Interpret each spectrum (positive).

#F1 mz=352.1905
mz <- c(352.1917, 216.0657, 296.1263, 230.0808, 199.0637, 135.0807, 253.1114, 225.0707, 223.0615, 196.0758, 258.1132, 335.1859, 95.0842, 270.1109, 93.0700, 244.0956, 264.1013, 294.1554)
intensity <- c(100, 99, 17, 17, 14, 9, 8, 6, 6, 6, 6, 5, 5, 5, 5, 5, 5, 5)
assignment <- c("C22H26NO3+ (precursor)", "C12H10NO3+", "C18H18NO3+ (C4H8 lost)", "C13H12NO3+", NA, "C9H11O+", NA, NA, NA, "C13H10NO+", "C15H16NO3+ (C7H10 lost)", NA, NA, "C16H16NO3+ (C6H10 lost)", "C7H9+", "C14H14NO3+", "C17H14NO2+ (C5H12O lost)", NA)
ID: The ion is C22H26NO3+. Estimated probability 0.99. Retention time: 843 s.

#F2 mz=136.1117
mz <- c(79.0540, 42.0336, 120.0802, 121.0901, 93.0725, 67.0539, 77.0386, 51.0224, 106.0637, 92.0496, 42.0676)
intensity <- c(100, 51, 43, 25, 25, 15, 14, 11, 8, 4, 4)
assignment <- c("C6H7+ (C3H7N lost)", "C2H4N+ (C7H10 lost)", "C8H10N+ (CH4 lost)", NA, NA, "C5H7+ (C4H7N lost)", "C6H5+ (C3H9N lost)", "C4H3+ (C5H11N lost)", NA, "C6H6N+ (C3H8 lost)", NA)
ID: The ion is C9H14N+. Estimated probability 1.00. Retention time: 844 s.

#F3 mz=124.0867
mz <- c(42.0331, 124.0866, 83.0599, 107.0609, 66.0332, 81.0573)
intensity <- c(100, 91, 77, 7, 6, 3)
assignment <- c("C2H4N+ (C4H6N2 lost)", "C6H10N3+ (precursor)", "C4H7N2+ (C2H3N lost)", "C6H7N2+ (NH3 lost)", "C4H4N+ (C2H6N2 lost)", NA)
ID: The ion is C6H10N3+. Estimated probability 1.00. Retention time: 845 s.

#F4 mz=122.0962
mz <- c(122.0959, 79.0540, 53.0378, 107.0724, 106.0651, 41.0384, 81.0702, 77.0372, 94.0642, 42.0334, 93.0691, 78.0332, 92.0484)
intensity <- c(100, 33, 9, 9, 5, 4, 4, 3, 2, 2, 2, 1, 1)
assignment <- c("C8H12N+ (precursor)", "C6H7+ (C2H5N lost)", "C4H5+ (C4H7N lost)", "C7H9N+•", "C7H8N+ (CH4 lost)", "C3H5+ (C5H7N lost)", "C6H9+ (C2H3N lost)", NA, "C6H8N+ (C2H4 lost)", "C2H4N+ (C6H8 lost)", "C7H9+ (CH3N lost)", NA, NA)
ID: C8H12N+; most likely C8H11N as [M+H]+. No structure assigned. Class: Pyridines and derivatives. Estimated probability 0.98. Retention time: 845 s.
Candidates for C8H11N [M+H]+, with the chance of each: 2,4,6-Trimethylpyridine, Cc1cc(C)nc(C)c1 0.48; 2,3,6-trimethylpyridine, Cc1ccc(C)c(C)n1 0.06; something else 0.46

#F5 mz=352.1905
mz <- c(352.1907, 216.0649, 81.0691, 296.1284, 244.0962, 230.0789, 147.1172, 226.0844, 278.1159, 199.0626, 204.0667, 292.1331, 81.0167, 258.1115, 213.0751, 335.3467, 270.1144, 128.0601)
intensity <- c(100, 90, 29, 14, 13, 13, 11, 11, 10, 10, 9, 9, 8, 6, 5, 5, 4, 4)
assignment <- c("C22H26NO3+ (precursor)", "C12H10NO3+", "C6H9+", "C18H18NO3+ (C4H8 lost)", "C14H14NO3+", NA, "C11H15+", NA, "C18H16NO2+ (C4H10O lost)", "C12H9NO2+•", NA, "C19H18NO2+ (C3H8O lost)", NA, "C15H16NO3+ (C7H10 lost)", NA, NA, NA, NA)
ID: The ion is C22H26NO3+. Estimated probability 0.99. Retention time: 845 s.

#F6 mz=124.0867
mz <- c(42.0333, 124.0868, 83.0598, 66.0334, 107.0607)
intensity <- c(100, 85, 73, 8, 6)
assignment <- c("C2H4N+ (C4H6N2 lost)", "C6H10N3+ (precursor)", "C4H7N2+ (C2H3N lost)", "C4H4N+ (C2H6N2 lost)", "C6H7N2+ (NH3 lost)")
ID: The ion is C6H10N3+. Estimated probability 0.98. Retention time: 846 s.

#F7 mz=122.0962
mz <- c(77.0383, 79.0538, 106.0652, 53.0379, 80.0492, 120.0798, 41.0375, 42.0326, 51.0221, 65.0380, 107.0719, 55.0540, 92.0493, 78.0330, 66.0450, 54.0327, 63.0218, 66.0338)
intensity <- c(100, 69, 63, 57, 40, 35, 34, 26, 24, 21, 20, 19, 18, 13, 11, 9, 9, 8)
assignment <- c("C6H5+ (C2H7N lost)", "C6H7+ (C2H5N lost)", "C7H8N+ (CH4 lost)", "C4H5+ (C4H7N lost)", "C5H6N+ (C3H6 lost)", NA, "C3H5+ (C5H7N lost)", NA, "C4H3+ (C4H9N lost)", "C5H5+ (C3H7N lost)", "C7H9N+•", "C4H7+ (C4H5N lost)", "C6H6N+ (C2H6 lost)", "C5H4N+ (C3H8 lost)", NA, "C3H4N+ (C5H8 lost)", NA, "C4H4N+ (C4H8 lost)")
ID: The ion is C8H12N+. Class: Pyridines and derivatives. Estimated probability 1.00. Retention time: 846 s.

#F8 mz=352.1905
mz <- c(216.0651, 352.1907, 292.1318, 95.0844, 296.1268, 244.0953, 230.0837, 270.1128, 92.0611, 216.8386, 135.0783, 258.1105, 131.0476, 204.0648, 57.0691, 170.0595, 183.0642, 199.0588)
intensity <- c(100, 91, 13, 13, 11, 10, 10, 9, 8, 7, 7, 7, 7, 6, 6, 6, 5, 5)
assignment <- c("C12H10NO3+", "C22H26NO3+ (precursor)", "C19H18NO2+ (C3H8O lost)", NA, "C18H18NO3+ (C4H8 lost)", "C14H14NO3+", NA, "C16H16NO3+ (C6H10 lost)", NA, NA, NA, NA, NA, "C11H10NO3+", "C4H9+", "C11H8NO+", NA, NA)
ID: The ion is C22H26NO3+. Estimated probability 0.99. Retention time: 846 s.

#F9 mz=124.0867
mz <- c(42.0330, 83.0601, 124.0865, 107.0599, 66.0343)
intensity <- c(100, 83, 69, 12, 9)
assignment <- c("C2H4N+ (C4H6N2 lost)", "C4H7N2+ (C2H3N lost)", "C6H10N3+ (precursor)", "C6H7N2+ (NH3 lost)", "C4H4N+ (C2H6N2 lost)")
ID: The ion is C6H10N3+. Estimated probability 1.00. Retention time: 847 s.

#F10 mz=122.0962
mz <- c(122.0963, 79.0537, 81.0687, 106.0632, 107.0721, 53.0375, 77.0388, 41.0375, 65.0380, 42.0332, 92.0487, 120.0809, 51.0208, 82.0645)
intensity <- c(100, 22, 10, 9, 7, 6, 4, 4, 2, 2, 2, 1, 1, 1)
assignment <- c("C8H12N+ (precursor)", "C6H7+ (C2H5N lost)", "C6H9+ (C2H3N lost)", NA, "C7H9N+•", "C4H5+ (C4H7N lost)", "C6H5+ (C2H7N lost)", "C3H5+ (C5H7N lost)", "C5H5+ (C3H7N lost)", "C2H4N+ (C6H8 lost)", "C6H6N+ (C2H6 lost)", NA, NA, NA)
ID: The ion is C8H12N+. Class: Pyridines and derivatives. Estimated probability 1.00. Retention time: 847 s.

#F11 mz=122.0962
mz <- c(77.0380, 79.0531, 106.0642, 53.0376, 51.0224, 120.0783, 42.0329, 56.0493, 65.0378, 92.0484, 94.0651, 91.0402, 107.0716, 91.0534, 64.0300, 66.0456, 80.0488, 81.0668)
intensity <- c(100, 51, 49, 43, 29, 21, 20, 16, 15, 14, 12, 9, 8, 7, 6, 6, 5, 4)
assignment <- c("C6H5+ (C2H7N lost)", "C6H7+ (C2H5N lost)", "C7H8N+ (CH4 lost)", "C4H5+ (C4H7N lost)", "C4H3+ (C4H9N lost)", NA, "C2H4N+ (C6H8 lost)", "C3H6N+ (C5H6 lost)", "C5H5+ (C3H7N lost)", "C6H6N+ (C2H6 lost)", "C6H8N+ (C2H4 lost)", NA, NA, "C7H7+ (CH5N lost)", NA, NA, "C5H6N+ (C3H6 lost)", NA)
ID: C8H12N+; most likely C8H11N as [M+H]+. No structure assigned. Class: Pyridines and derivatives. Estimated probability 0.98. Retention time: 847 s.
Candidates for C8H11N [M+H]+, with the chance of each: 2,4,6-Trimethylpyridine, Cc1cc(C)nc(C)c1 0.28; 2,3,6-trimethylpyridine, Cc1ccc(C)c(C)n1 0.06; 2,3,5-Trimethylpyridine, Cc1cnc(C)c(C)c1 0.04; something else 0.62

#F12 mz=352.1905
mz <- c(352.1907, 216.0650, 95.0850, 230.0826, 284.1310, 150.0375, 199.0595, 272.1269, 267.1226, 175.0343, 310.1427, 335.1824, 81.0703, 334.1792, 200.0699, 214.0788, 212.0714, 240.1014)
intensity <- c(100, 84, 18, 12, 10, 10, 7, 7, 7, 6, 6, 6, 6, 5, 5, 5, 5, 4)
assignment <- c("C22H26NO3+ (precursor)", "C12H10NO3+", "C7H11+", NA, NA, NA, NA, "C16H18NO3+ (C6H8 lost)", NA, NA, "C19H20NO3+ (C3H6 lost)", NA, "C6H9+", "C22H24NO2+ (H2O lost)", "C12H10NO2+", NA, "C13H10NO2+", "C15H14NO2+")
ID: The ion is C22H26NO3+. Estimated probability 0.99. Retention time: 848 s.

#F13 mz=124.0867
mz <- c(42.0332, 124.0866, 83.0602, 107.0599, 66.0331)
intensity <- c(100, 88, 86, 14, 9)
assignment <- c("C2H4N+ (C4H6N2 lost)", "C6H10N3+ (precursor)", "C4H7N2+ (C2H3N lost)", "C6H7N2+ (NH3 lost)", "C4H4N+ (C2H6N2 lost)")
ID: The ion is C6H10N3+. Estimated probability 1.00. Retention time: 849 s.

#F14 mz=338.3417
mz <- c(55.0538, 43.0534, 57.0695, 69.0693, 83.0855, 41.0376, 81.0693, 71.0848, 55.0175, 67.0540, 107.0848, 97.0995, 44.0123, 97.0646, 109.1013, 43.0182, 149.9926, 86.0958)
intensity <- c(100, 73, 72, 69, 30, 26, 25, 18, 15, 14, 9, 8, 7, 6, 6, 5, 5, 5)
assignment <- c("C4H7+", "C3H7+", "C4H9+", "C5H9+", "C6H11+", "C3H5+", "C6H9+", "C5H11+", "C3H3O+", "C5H7+", "C8H11+", NA, NA, "C6H9O+", "C8H13+", "C2H3O+", NA, NA)
ID: [M+H]+ of C22H43NO. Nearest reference: FA 22:1 amide; the fit is partial. Double-bond position and branching are not determined. (fatty acid amide). Retention time: 850 s.

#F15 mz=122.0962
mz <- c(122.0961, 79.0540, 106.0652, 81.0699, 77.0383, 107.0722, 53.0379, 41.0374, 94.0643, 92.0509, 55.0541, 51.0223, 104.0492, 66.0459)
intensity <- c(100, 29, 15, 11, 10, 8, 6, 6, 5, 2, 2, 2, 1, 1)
assignment <- c("C8H12N+ (precursor)", "C6H7+ (C2H5N lost)", "C7H8N+ (CH4 lost)", "C6H9+ (C2H3N lost)", "C6H5+ (C2H7N lost)", "C7H9N+•", "C4H5+ (C4H7N lost)", NA, "C6H8N+ (C2H4 lost)", NA, "C4H7+ (C4H5N lost)", "C4H3+ (C4H9N lost)", NA, NA)
ID: The ion is C8H12N+. Class: Pyridines and derivatives. Estimated probability 1.00. Retention time: 850 s.

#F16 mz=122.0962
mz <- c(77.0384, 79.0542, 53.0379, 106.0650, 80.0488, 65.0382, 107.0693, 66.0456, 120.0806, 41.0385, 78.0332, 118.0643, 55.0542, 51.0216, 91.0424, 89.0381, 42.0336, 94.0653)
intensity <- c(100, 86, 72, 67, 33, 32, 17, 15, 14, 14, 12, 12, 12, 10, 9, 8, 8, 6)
assignment <- c("C6H5+ (C2H7N lost)", "C6H7+ (C2H5N lost)", "C4H5+ (C4H7N lost)", "C7H8N+ (CH4 lost)", "C5H6N+ (C3H6 lost)", "C5H5+ (C3H7N lost)", NA, NA, NA, "C3H5+ (C5H7N lost)", "C5H4N+ (C3H8 lost)", NA, "C4H7+ (C4H5N lost)", NA, NA, NA, "C2H4N+ (C6H8 lost)", "C6H8N+ (C2H4 lost)")
ID: The ion is C8H12N+. Class: Pyridines and derivatives. Estimated probability 1.00. Retention time: 850 s.

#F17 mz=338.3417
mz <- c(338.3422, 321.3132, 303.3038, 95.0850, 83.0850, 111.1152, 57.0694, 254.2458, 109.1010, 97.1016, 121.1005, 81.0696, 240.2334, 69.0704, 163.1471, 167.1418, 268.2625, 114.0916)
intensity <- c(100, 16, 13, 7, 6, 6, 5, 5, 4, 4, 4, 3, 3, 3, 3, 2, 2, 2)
assignment <- c("C22H44NO+ (precursor)", "C22H41O+ (NH3 lost)", "C22H39+ (H2O + NH3 lost)", "C7H11+", "C6H11+", NA, "C4H9+", NA, "C8H13+", "C7H13+", "C9H13+", "C6H9+", NA, "C5H9+", "C12H19+", "C11H19O+", "C17H34NO+ (C5H10 lost)", "C6H12NO+")
ID: C22H44NO+; most likely C22H43NO as [M+H]+. No structure assigned. Class: Fatty Acyls. Estimated probability 0.96. Retention time: 851 s.

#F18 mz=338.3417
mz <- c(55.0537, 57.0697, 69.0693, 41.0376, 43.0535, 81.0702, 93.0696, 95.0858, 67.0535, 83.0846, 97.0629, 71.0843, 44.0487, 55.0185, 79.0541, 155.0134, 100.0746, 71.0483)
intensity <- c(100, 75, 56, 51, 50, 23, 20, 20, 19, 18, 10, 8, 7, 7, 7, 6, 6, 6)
assignment <- c("C4H7+", "C4H9+", "C5H9+", "C3H5+", "C3H7+", "C6H9+", "C7H9+", "C7H11+", "C5H7+", "C6H11+", NA, NA, "C2H6N+", "C3H3O+", "C6H7+", NA, "C5H10NO+", "C4H7O+")
ID: The ion is C22H44NO+. Class: Fatty Acyls. Estimated probability 1.00. Retention time: 851 s.

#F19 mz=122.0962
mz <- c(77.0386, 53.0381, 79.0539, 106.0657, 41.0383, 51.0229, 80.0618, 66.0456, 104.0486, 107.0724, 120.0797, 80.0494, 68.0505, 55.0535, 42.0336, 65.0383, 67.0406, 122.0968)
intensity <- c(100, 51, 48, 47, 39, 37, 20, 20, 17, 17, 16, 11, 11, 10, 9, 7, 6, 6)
assignment <- c("C6H5+ (C2H7N lost)", "C4H5+ (C4H7N lost)", "C6H7+ (C2H5N lost)", "C7H8N+ (CH4 lost)", "C3H5+ (C5H7N lost)", "C4H3+ (C4H9N lost)", NA, NA, NA, "C7H9N+•", NA, "C5H6N+ (C3H6 lost)", NA, "C4H7+ (C4H5N lost)", "C2H4N+ (C6H8 lost)", "C5H5+ (C3H7N lost)", NA, "C8H12N+ (precursor)")
ID: The ion is C8H12N+. Class: Pyridines and derivatives. Estimated probability 1.00. Retention time: 851 s.

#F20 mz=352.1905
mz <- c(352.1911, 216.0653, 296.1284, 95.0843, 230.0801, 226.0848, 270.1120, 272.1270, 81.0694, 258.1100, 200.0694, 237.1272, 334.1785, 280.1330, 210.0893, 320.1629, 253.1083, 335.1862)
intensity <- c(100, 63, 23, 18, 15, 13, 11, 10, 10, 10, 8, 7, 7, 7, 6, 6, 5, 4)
assignment <- c("C22H26NO3+ (precursor)", "C12H10NO3+", "C18H18NO3+ (C4H8 lost)", NA, "C13H12NO3+", "C14H12NO2+", "C16H16NO3+ (C6H10 lost)", "C16H18NO3+ (C6H8 lost)", "C6H9+", NA, "C12H10NO2+", "C17H17O+", "C22H24NO2+ (H2O lost)", "C18H18NO2+ (C4H8O lost)", NA, "C21H22NO2+ (CH4O lost)", NA, NA)
ID: The ion is C22H26NO3+. Estimated probability 0.99. Retention time: 852 s.

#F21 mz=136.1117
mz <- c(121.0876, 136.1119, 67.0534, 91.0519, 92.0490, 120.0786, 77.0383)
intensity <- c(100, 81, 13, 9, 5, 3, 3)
assignment <- c("C8H11N+•", "C9H14N+ (precursor)", "C5H7+ (C4H7N lost)", NA, "C6H6N+ (C3H8 lost)", NA, NA)
ID: The ion is C9H14N+. Estimated probability 1.00. Retention time: 852 s.

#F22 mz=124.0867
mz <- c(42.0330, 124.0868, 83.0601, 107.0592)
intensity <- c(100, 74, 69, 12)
assignment <- c("C2H4N+ (C4H6N2 lost)", "C6H10N3+ (precursor)", "C4H7N2+ (C2H3N lost)", "C6H7N2+ (NH3 lost)")
ID: The ion is C6H10N3+. Estimated probability 1.00. Retention time: 853 s.

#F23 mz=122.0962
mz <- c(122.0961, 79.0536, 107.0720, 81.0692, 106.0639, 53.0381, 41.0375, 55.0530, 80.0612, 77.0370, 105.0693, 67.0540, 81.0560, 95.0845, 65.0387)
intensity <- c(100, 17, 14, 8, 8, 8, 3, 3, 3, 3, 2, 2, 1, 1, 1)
assignment <- c("C8H12N+ (precursor)", "C6H7+ (C2H5N lost)", "C7H9N+•", "C6H9+ (C2H3N lost)", NA, "C4H5+ (C4H7N lost)", NA, NA, NA, NA, "C8H9+ (NH3 lost)", "C5H7+ (C3H5N lost)", NA, "C7H11+ (HCN lost)", NA)
ID: The ion is C8H12N+. Class: Pyridines and derivatives. Estimated probability 1.00. Retention time: 853 s.

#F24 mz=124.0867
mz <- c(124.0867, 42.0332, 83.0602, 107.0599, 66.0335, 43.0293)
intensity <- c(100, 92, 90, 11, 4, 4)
assignment <- c("C6H10N3+ (precursor)", "C2H4N+ (C4H6N2 lost)", "C4H7N2+ (C2H3N lost)", "C6H7N2+ (NH3 lost)", "C4H4N+ (C2H6N2 lost)", NA)
ID: The ion is C6H10N3+. Estimated probability 1.00. Retention time: 854 s.

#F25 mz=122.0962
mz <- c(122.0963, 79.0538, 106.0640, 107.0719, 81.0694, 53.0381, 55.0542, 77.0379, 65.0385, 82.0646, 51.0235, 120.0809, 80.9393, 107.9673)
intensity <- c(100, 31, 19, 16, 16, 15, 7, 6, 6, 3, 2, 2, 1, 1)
assignment <- c("C8H12N+ (precursor)", "C6H7+ (C2H5N lost)", "C7H8N+ (CH4 lost)", "C7H9N+•", "C6H9+ (C2H3N lost)", "C4H5+ (C4H7N lost)", "C4H7+ (C4H5N lost)", "C6H5+ (C2H7N lost)", "C5H5+ (C3H7N lost)", "C5H8N+ (C3H4 lost)", "C4H3+ (C4H9N lost)", NA, NA, NA)
ID: The ion is C8H12N+. Class: Pyridines and derivatives. Estimated probability 1.00. Retention time: 854 s.

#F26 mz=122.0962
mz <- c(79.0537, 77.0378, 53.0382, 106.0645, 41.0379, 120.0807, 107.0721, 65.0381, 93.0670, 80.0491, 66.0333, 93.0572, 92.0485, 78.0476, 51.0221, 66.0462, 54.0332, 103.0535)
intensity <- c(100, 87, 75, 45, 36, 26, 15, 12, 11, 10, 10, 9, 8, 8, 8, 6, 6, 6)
assignment <- c("C6H7+ (C2H5N lost)", "C6H5+ (C2H7N lost)", "C4H5+ (C4H7N lost)", "C7H8N+ (CH4 lost)", "C3H5+ (C5H7N lost)", NA, "C7H9N+•", "C5H5+ (C3H7N lost)", NA, "C5H6N+ (C3H6 lost)", "C4H4N+ (C4H8 lost)", NA, "C6H6N+ (C2H6 lost)", NA, "C4H3+ (C4H9N lost)", NA, "C3H4N+ (C5H8 lost)", NA)
ID: The ion is C8H12N+. Class: Pyridines and derivatives. Estimated probability 1.00. Retention time: 854 s.

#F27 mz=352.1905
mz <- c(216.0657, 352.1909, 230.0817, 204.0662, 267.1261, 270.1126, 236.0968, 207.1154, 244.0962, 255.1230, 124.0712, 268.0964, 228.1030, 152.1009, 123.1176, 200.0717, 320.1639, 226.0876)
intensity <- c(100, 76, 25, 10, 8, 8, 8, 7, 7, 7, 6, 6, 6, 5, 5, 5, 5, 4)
assignment <- c("C12H10NO3+", "C22H26NO3+ (precursor)", "C13H12NO3+", "C11H10NO3+", NA, "C16H16NO3+ (C6H10 lost)", NA, "C16H15+", "C14H14NO3+", NA, NA, "C16H14NO3+ (C6H12 lost)", NA, NA, "C9H15+", NA, "C21H22NO2+ (CH4O lost)", NA)
ID: The ion is C22H26NO3+. Estimated probability 0.96. Retention time: 855 s.

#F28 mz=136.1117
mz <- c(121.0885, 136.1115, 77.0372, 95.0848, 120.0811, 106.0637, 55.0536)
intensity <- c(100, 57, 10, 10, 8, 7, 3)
assignment <- c("C8H11N+•", "C9H14N+ (precursor)", NA, "C7H11+ (C2H3N lost)", "C8H10N+ (CH4 lost)", NA, NA)
ID: The ion is C9H14N+. Estimated probability 1.00. Retention time: 855 s.

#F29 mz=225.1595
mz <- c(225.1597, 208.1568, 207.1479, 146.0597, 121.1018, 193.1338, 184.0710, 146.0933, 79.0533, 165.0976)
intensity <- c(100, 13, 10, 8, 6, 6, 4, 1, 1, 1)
assignment <- c("C12H21N2O2+ (precursor)", "C12H20N2O+•", "C12H19N2O+ (H2O lost)", NA, "C9H13+", "C11H17N2O+ (CH4O lost)", NA, NA, "C6H7+", NA)
ID: The ion is C12H21N2O2+. Estimated probability 0.91. Retention time: 855 s.
Candidates for C12H20N2O2 [M+H]+, with the chance of each: Neoaspergillic acid, CC(C)Cc1ncc(CC(C)C)[n+]([O-])c1O 0.11; CC(=NO)C1=C(C)C(=NO)C(C)(C)C1(C)C 0.03; something else 0.86

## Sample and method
Sample origin: Aspergillus section Flavi
MS platform: Agilent Quadrupole Time-of-Flight LC/MS
Preparation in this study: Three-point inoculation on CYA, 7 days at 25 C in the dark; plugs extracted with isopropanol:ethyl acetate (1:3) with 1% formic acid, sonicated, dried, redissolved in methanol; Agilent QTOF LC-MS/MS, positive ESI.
Time: 7 days
Medium: Czapek yeast agar (CYA)
Extract: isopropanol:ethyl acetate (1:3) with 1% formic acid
Material: agar culture plugs
Data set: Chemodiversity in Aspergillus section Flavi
